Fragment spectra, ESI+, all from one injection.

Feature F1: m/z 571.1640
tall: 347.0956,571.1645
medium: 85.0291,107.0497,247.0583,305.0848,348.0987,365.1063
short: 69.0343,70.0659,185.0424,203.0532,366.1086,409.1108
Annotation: Ion C23H32NaO15+, likely [M+Na]+ of C23H32O15; structure open. Eluted at 458 s.
Annotated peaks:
571.1645 C23H32NaO15+ (precursor)
365.1063 C12H22NaO11+
347.0956 C12H20NaO10+
305.0848 C10H18NaO9+
247.0583 C11H12NaO5+
203.0532 C6H12NaO6+
185.0424 C6H10NaO5+
107.0497 C7H7O+
85.0291 C4H5O2+
69.0343 C4H5O+

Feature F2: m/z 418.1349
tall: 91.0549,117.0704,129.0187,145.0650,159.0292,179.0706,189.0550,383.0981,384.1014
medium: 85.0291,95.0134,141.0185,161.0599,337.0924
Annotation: Composition C17H24NO11+; not identified further. Eluted at 449 s.
Annotated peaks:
383.0981 C17H19O10+ (loss of H2O + NH3)
337.0924 C16H17O8+ (loss of CH7NO3)
189.0550 C11H9O3+
179.0706 C10H11O3+
161.0599 C10H9O2+
159.0292 C6H7O5+
145.0650 C10H9O+
141.0185 C6H5O4+
129.0187 C5H5O4+
117.0704 C9H9+
95.0134 C5H3O2+
91.0549 C7H7+
85.0291 C4H5O2+

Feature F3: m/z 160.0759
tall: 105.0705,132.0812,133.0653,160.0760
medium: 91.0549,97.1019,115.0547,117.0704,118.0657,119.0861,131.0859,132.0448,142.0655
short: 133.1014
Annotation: Composition C10H10NO+; not identified further. Eluted at 455 s.
Annotated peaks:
160.0760 C10H10NO+ (precursor)
142.0655 C10H8N+ (loss of H2O)
133.0653 C9H9O+ (loss of HCN)
132.0812 C9H10N+ (loss of CO)
132.0448 C8H6NO+ (loss of C2H4)
118.0657 C8H8N+ (loss of C2H2O)
117.0704 C9H9+ (loss of HNCO)
115.0547 C9H7+ (loss of CH3NO)
105.0705 C8H9+ (loss of C2HNO)
91.0549 C7H7+ (loss of C3H3NO)

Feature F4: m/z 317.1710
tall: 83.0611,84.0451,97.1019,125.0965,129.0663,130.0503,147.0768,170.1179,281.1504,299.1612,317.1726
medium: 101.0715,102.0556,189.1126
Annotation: Ion C14H25N2O6+, likely [M+H]+ of C14H24N2O6; structure open. Eluted at 458 s.
Structure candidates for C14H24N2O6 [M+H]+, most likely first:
NC(=O)CCC(NC(=O)CCCCCCCC(=O)O)C(=O)O (in silico): 20%
other: 80%
Annotated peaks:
317.1726 C14H25N2O6+ (precursor)
299.1612 C14H23N2O5+ (loss of H2O)
281.1504 C14H21N2O4+ (loss of 2 H2O)
189.1126 C9H17O4+
170.1179 C9H16NO2+
147.0768 C5H11N2O3+
130.0503 C5H8NO3+
129.0663 C5H9N2O2+
125.0965 C8H13O+
102.0556 C4H8NO2+
101.0715 C4H9N2O+
97.1019 C7H13+
84.0451 C4H6NO+
83.0611 C4H7N2+

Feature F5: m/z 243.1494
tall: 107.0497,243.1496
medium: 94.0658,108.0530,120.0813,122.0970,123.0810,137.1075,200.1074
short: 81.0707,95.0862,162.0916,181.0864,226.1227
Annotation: Composition C15H19N2O+; not identified further. Eluted at 453 s.
Annotated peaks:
243.1496 C15H19N2O+ (precursor)
226.1227 C15H16NO+ (loss of NH3)
200.1074 C13H14NO+ (loss of C2H5N)
137.1075 C8H13N2+
123.0810 C8H11O+
122.0970 C8H12N+
120.0813 C8H10N+
107.0497 C7H7O+
95.0862 C7H11+
94.0658 C6H8N+
81.0707 C6H9+

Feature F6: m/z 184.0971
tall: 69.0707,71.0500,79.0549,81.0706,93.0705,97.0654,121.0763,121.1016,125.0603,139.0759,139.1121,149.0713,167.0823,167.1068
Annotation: Composition C9H14NO3+; not identified further. Eluted at 461 s.
Annotated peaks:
139.0759 C8H11O2+ (loss of CH3NO)
125.0603 C7H9O2+ (loss of C2H5NO)
97.0654 C6H9O+ (loss of C3H5NO2)
93.0705 C7H9+ (loss of C2H5NO3)
81.0706 C6H9+
79.0549 C6H7+
71.0500 C4H7O+
69.0707 C5H9+

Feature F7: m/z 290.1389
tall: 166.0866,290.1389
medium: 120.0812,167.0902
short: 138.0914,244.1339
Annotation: Ion C16H20NO4+, likely [M+H]+ of C16H19NO4; structure open. Eluted at 461 s.
Annotated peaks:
290.1389 C16H20NO4+ (precursor)
244.1339 C15H18NO2+ (loss of CH2O2)
166.0866 C9H12NO2+
120.0812 C8H10N+

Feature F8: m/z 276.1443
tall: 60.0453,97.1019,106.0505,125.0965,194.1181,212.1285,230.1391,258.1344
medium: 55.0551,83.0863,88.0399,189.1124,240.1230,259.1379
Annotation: Ion C12H22NO6+, likely [M+H]+ of C12H21NO6; structure open. Eluted at 461 s.
Structure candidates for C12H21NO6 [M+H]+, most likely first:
O=C(O)CCCCCCCC(=O)NC(CO)C(=O)O (in silico): 14%
other: 86%
Annotated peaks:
258.1344 C12H20NO5+ (loss of H2O)
240.1230 C12H18NO4+ (loss of 2 H2O)
230.1391 C11H20NO4+ (loss of CH2O2)
212.1285 C11H18NO3+ (loss of CH2O2 + H2O)
194.1181 C11H16NO2+ (loss of CH6O4)
189.1124 C9H17O4+ (loss of C3H5NO2)
125.0965 C8H13O+
106.0505 C3H8NO3+
97.1019 C7H13+
88.0399 C3H6NO2+
83.0863 C6H11+
60.0453 C2H6NO+
55.0551 C4H7+

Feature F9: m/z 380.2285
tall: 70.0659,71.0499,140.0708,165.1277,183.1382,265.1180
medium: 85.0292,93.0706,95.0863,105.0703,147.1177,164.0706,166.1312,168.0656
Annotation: Composition C17H34NO8+; not identified further. Eluted at 461 s.
Annotated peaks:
183.1382 C11H19O2+
168.0656 C8H10NO3+
165.1277 C11H17O+
164.0706 C9H10NO2+
147.1177 C11H15+
105.0703 C8H9+
95.0863 C7H11+
93.0706 C7H9+
85.0292 C4H5O2+
71.0499 C4H7O+

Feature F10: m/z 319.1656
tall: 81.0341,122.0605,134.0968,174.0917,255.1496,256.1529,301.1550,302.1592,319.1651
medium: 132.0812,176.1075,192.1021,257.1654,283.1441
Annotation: Ion C17H23N2O4+, likely [M+H]+ of C17H22N2O4; structure open. Eluted at 456 s.
Structure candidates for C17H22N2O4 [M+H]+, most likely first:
O=Cc1ccc(CO)n1CCCCCn1c(C=O)ccc1CO (in silico): 11%
CCc1c(Cc2[nH]c(C(=O)O)c(C)c2CC)[nH]c(C(=O)O)c1C: 3%
other: 86%
Annotated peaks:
319.1651 C17H23N2O4+ (precursor)
301.1550 C17H21N2O3+ (loss of H2O)
257.1654 C16H21N2O+ (loss of CH2O3)
255.1496 C16H19N2O+ (loss of CH2O2 + H2O)
192.1021 C11H14NO2+
176.1075 C11H14NO+
174.0917 C11H12NO+
134.0968 C9H12N+
132.0812 C9H10N+
122.0605 C7H8NO+
81.0341 C5H5O+

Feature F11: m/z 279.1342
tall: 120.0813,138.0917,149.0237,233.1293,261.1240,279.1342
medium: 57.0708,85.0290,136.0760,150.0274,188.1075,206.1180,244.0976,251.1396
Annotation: Ion C14H19N2O4+, likely [M+H]+ of C14H18N2O4; structure open. Eluted at 450 s.
Annotated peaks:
279.1342 C14H19N2O4+ (precursor)
261.1240 C14H17N2O3+ (loss of H2O)
251.1396 C13H19N2O3+ (loss of CO)
244.0976 C14H14NO3+ (loss of H2O + NH3)
233.1293 C13H17N2O2+ (loss of CH2O2)
206.1180 C12H16NO2+ (loss of C2H3NO2)
188.1075 C12H14NO+ (loss of C2H5NO3)
149.0237 C8H5O3+
138.0917 C8H12NO+
136.0760 C8H10NO+
120.0813 C8H10N+
85.0290 C4H5O2+
57.0708 C4H9+

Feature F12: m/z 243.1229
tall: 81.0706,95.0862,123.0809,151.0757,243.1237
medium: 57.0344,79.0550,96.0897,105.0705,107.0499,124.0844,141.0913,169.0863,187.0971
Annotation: Composition C12H19O5+; not identified further. Eluted at 449 s.
Annotated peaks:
243.1237 C12H19O5+ (precursor)
187.0971 C9H15O4+ (loss of C3H4O)
169.0863 C9H13O3+ (loss of C3H6O2)
151.0757 C9H11O2+ (loss of C3H8O3)
141.0913 C8H13O2+
123.0809 C8H11O+
107.0499 C7H7O+
105.0705 C8H9+
95.0862 C7H11+
81.0706 C6H9+
79.0550 C6H7+
57.0344 C3H5O+

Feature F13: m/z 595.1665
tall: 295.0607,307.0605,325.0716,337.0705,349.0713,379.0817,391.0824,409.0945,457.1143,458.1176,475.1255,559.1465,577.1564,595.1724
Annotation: Neutral formula C27H30O15 ([M+H]+); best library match Vicenin 2, SMILES O=c1cc(-c2ccc(O)cc2)oc2c(C3OC(CO)C(O)C(O)C3O)c(O)c(C3OC(CO)C(O)C(O)C3O)c(O)c12. The isomer 5,7-dihydroxy-3-(4-hydroxyphenyl)-6,8-bis[3,4,5-trihydroxy-6-(hydroxymethyl)oxan-2-yl]chromen-4-one (O=c1c(-c2ccc(O)cc2)coc2c(C3OC(CO)C(O)C(O)C3O)c(O)c(C3OC(CO)C(O)C(O)C3O)c(O)c12) fits about as well. Eluted at 450 s.
Annotated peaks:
595.1724 C27H31O15+ (precursor)
577.1564 C27H29O14+ (loss of H2O)
559.1465 C27H27O13+ (loss of 2 H2O)
475.1255 C23H23O11+
457.1143 C23H21O10+
325.0716 C18H13O6+
307.0605 C18H11O5+
295.0607 C17H11O5+

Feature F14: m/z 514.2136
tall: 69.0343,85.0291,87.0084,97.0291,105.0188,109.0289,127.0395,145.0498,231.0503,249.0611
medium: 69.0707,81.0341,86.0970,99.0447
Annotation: Ion C20H36NO14+, likely [M+NH4]+ of C20H32O14; structure open. Eluted at 457 s.
Annotated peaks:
249.0611 C9H13O8+
231.0503 C9H11O7+
145.0498 C6H9O4+
127.0395 C6H7O3+
109.0289 C6H5O2+
105.0188 C3H5O4+
99.0447 C5H7O2+
97.0291 C5H5O2+
87.0084 C3H3O3+
85.0291 C4H5O2+
81.0341 C5H5O+
69.0707 C5H9+
69.0343 C4H5O+

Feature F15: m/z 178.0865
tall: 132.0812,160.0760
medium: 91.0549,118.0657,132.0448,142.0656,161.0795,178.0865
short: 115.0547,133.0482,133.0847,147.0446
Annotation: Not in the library, but it fragments like N-Methylanthranilic Acid (CNc1ccccc1C(=O)O) offset by +26.0157 = +C2H2. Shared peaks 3, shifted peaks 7. So [M+H]+ of C10H11NO2. Probably C2H2 more (two carbons and a double bond); the site is not known. The link is tentative. Eluted at 455 s.
Annotated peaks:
178.0865 C10H12NO2+ (precursor)
160.0760 C10H10NO+ (loss of H2O)
142.0656 C10H8N+ (loss of 2 H2O)
132.0812 C9H10N+ (loss of CH2O2)
132.0448 C8H6NO+ (loss of C2H6O)
115.0547 C9H7+ (loss of CH5NO2)
91.0549 C7H7+ (loss of C3H5NO2)

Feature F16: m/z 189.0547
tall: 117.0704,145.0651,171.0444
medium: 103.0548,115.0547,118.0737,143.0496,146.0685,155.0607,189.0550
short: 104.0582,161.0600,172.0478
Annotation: Composition C11H9O3+; not identified further. Eluted at 461 s.
Annotated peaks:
189.0550 C11H9O3+ (precursor)
171.0444 C11H7O2+ (loss of H2O)
161.0600 C10H9O2+ (loss of CO)
145.0651 C10H9O+ (loss of CO2)
143.0496 C10H7O+ (loss of CH2O2)
117.0704 C9H9+ (loss of C2O3)
115.0547 C9H7+ (loss of C2H2O3)
103.0548 C8H7+ (loss of C3H2O3)

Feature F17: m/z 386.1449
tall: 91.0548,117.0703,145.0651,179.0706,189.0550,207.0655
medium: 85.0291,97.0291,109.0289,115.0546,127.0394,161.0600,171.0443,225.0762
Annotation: Composition C17H24NO9+; not identified further. Eluted at 460 s.
Annotated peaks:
225.0762 C11H13O5+
207.0655 C11H11O4+
189.0550 C11H9O3+
179.0706 C10H11O3+
171.0443 C11H7O2+
161.0600 C10H9O2+
145.0651 C10H9O+
127.0394 C6H7O3+
117.0703 C9H9+
115.0546 C9H7+
109.0289 C6H5O2+
97.0291 C5H5O2+
91.0548 C7H7+
85.0291 C4H5O2+

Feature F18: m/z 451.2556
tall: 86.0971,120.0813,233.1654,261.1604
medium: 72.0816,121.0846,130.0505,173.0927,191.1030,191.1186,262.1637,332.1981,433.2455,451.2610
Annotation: Ion C22H35N4O6+, likely [M+H]+ of C22H34N4O6; structure open. Eluted at 449 s.
Structure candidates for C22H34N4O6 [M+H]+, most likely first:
CCC(C)C(N)C(=O)NC(Cc1ccccc1)C(=O)NC(C)C(=O)NC(C(=O)O)C(C)O (in silico): 14%
other: 86%
Annotated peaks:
451.2610 C22H35N4O6+ (precursor)
433.2455 C22H33N4O5+ (loss of H2O)
332.1981 C18H26N3O3+
261.1604 C15H21N2O2+
233.1654 C14H21N2O+
191.1186 C11H15N2O+
191.1030 C7H15N2O4+
173.0927 C7H13N2O3+
130.0505 C5H8NO3+
120.0813 C8H10N+
86.0971 C5H12N+
72.0816 C4H10N+

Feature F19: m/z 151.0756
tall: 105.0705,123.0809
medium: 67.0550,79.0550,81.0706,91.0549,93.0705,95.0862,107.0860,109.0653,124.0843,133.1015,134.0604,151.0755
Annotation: Composition C9H11O2+; not identified further. Eluted at 459 s.
Annotated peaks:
151.0755 C9H11O2+ (precursor)
123.0809 C8H11O+ (loss of CO)
109.0653 C7H9O+ (loss of C2H2O)
107.0860 C8H11+ (loss of CO2)
105.0705 C8H9+ (loss of CH2O2)
95.0862 C7H11+ (loss of C2O2)
93.0705 C7H9+ (loss of C2H2O2)
91.0549 C7H7+ (loss of C2H4O2)
81.0706 C6H9+ (loss of C3H2O2)
79.0550 C6H7+ (loss of C3H4O2)
67.0550 C5H7+ (loss of C4H4O2)

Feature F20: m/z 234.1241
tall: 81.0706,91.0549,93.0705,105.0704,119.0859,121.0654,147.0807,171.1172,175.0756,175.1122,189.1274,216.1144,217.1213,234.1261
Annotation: Best ion formula, uncertain: C12H16N3O2+. Eluted at 450 s.
Annotated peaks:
234.1261 C12H16N3O2+ (precursor)
217.1213 C12H15N3O+•
216.1144 C12H14N3O+ (loss of H2O)
189.1274 C11H15N3+•
175.0756 C11H11O2+ (loss of CH5N3)
147.0807 C10H11O+ (loss of C2H5N3O)
121.0654 C8H9O+
119.0859 C9H11+
105.0704 C8H9+
93.0705 C7H9+
91.0549 C7H7+
81.0706 C6H9+

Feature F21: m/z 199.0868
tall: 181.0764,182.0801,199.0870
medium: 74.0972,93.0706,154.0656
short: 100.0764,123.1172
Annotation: Ion C12H11N2O+, likely [M+H]+ of C12H10N2O; structure open. Eluted at 452 s.
Structure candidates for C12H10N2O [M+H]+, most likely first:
OCc1nccc2c1[nH]c1ccccc12: 18%
9H-pyrido[3,4-b]indol-3-ylmethanol, OCc1cc2c(cn1)[nH]c1ccccc12: 9%
other: 73%
Annotated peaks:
199.0870 C12H11N2O+ (precursor)
181.0764 C12H9N2+ (loss of H2O)
154.0656 C11H8N+ (loss of CH3NO)

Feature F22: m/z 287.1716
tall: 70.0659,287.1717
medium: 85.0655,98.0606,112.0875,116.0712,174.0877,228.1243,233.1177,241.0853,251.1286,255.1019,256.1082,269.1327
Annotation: Ion C12H23N4O4+, likely [M+H]+ of C12H22N4O4; structure open. Eluted at 453 s.
Annotated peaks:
287.1717 C12H23N4O4+ (precursor)
233.1177 C12H15N3O2+•
228.1243 C11H18NO4+ (loss of CH5N3)
174.0877 C6H12N3O3+
116.0712 C5H10NO2+
112.0875 C5H10N3+
98.0606 C5H8NO+
85.0655 C5H9O+
70.0659 C4H8N+

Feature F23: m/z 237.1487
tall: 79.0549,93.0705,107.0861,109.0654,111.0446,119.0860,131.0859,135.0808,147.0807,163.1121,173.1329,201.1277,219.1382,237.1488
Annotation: Composition C14H21O3+; not identified further. Eluted at 458 s.
Annotated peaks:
237.1488 C14H21O3+ (precursor)
219.1382 C14H19O2+ (loss of H2O)
201.1277 C14H17O+ (loss of 2 H2O)
173.1329 C13H17+ (loss of CH2O2 + H2O)
163.1121 C11H15O+ (loss of C3H6O2)
147.0807 C10H11O+ (loss of C4H10O2)
135.0808 C9H11O+
131.0859 C10H11+
119.0860 C9H11+
111.0446 C6H7O2+
109.0654 C7H9O+
107.0861 C8H11+
93.0705 C7H9+
79.0549 C6H7+

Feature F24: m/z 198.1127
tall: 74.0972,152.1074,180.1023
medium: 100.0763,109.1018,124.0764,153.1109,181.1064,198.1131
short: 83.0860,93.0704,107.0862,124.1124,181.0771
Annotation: Ion C10H16NO3+, likely [M+H]+ of C10H15NO3; structure open. Eluted at 459 s.
Annotated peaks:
198.1131 C10H16NO3+ (precursor)
180.1023 C10H14NO2+ (loss of H2O)
152.1074 C9H14NO+ (loss of CH2O2)
124.0764 C7H10NO+ (loss of C3H6O2)
109.1018 C8H13+ (loss of C2H3NO3)
100.0763 C5H10NO+ (loss of C5H6O2)
74.0972 C4H12N+

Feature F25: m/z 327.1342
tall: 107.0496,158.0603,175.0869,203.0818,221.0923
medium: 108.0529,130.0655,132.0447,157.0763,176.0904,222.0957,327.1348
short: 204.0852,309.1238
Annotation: Ion C18H19N2O4+, likely [M+H]+ of C18H18N2O4; structure open. Eluted at 457 s.
Annotated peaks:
327.1348 C18H19N2O4+ (precursor)
221.0923 C11H13N2O3+
203.0818 C11H11N2O2+
175.0869 C10H11N2O+
158.0603 C10H8NO+
157.0763 C10H9N2+
132.0447 C8H6NO+
130.0655 C9H8N+
107.0496 C7H7O+

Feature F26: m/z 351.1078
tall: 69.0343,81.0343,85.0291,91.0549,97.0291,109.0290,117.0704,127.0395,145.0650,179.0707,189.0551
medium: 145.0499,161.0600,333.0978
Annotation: Composition C17H19O8+; not identified further. Eluted at 459 s.
Annotated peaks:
333.0978 C17H17O7+ (loss of H2O)
189.0551 C11H9O3+
179.0707 C10H11O3+
161.0600 C10H9O2+
145.0650 C10H9O+
145.0499 C6H9O4+
127.0395 C6H7O3+
117.0704 C9H9+
109.0290 C6H5O2+
97.0291 C5H5O2+
91.0549 C7H7+
85.0291 C4H5O2+
81.0343 C5H5O+
69.0343 C4H5O+

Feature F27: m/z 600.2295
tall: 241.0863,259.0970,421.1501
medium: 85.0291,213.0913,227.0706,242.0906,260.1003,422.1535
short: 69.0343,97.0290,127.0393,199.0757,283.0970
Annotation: Ion C27H38NO14+, likely [M+NH4]+ of C27H34O14; structure open. Eluted at 457 s.
Annotated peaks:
421.1501 C21H25O9+
259.0970 C15H15O4+
241.0863 C15H13O3+
227.0706 C14H11O3+
213.0913 C14H13O2+
85.0291 C4H5O2+
69.0343 C4H5O+

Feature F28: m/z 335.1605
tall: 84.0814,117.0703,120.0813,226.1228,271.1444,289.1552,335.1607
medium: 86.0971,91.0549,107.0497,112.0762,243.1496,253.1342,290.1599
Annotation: Ion C17H23N2O5+, likely [M+H]+ of C17H22N2O5; structure open. Eluted at 460 s.
Annotated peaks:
335.1607 C17H23N2O5+ (precursor)
289.1552 C16H21N2O3+ (loss of CH2O2)
271.1444 C16H19N2O2+ (loss of CH2O2 + H2O)
253.1342 C16H17N2O+ (loss of CH6O4)
243.1496 C15H19N2O+ (loss of C2H4O4)
226.1228 C15H16NO+
120.0813 C8H10N+
117.0703 C9H9+
112.0762 C6H10NO+
107.0497 C7H7O+
91.0549 C7H7+
86.0971 C5H12N+
84.0814 C5H10N+

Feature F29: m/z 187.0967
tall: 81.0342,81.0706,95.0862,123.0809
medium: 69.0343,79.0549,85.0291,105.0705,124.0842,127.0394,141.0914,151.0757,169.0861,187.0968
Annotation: Ion C9H15O4+, likely [M+H]+ of C9H14O4; structure open. Eluted at 455 s.
Annotated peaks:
187.0968 C9H15O4+ (precursor)
169.0861 C9H13O3+ (loss of H2O)
151.0757 C9H11O2+ (loss of 2 H2O)
141.0914 C8H13O2+ (loss of CH2O2)
127.0394 C6H7O3+ (loss of C3H8O)
123.0809 C8H11O+ (loss of CH2O2 + H2O)
105.0705 C8H9+ (loss of CH6O4)
95.0862 C7H11+ (loss of C2H4O4)
85.0291 C4H5O2+
81.0706 C6H9+
81.0342 C5H5O+
79.0549 C6H7+
69.0343 C4H5O+

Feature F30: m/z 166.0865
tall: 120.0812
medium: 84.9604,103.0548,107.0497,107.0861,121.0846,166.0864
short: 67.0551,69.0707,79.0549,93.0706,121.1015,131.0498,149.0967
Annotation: [M+H]+ of C9H11NO2. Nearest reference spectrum Phenylalanine, NC(Cc1ccccc1)C(=O)O; the fit is partial, so an isomer is as likely. Eluted at 458 s.
Annotated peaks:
166.0864 C9H12NO2+ (precursor)
131.0498 C9H7O+ (loss of H2O + NH3)
120.0812 C8H10N+ (loss of CH2O2)
107.0497 C7H7O+ (loss of C2H5NO)
103.0548 C8H7+ (loss of CH5NO2)
93.0706 C7H9+ (loss of C2H3NO2)
79.0549 C6H7+ (loss of C3H5NO2)

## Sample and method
Sample origin: Cyrtopodium glutiniferum
Mass spectrometer: Q Exactive Plus
Preparation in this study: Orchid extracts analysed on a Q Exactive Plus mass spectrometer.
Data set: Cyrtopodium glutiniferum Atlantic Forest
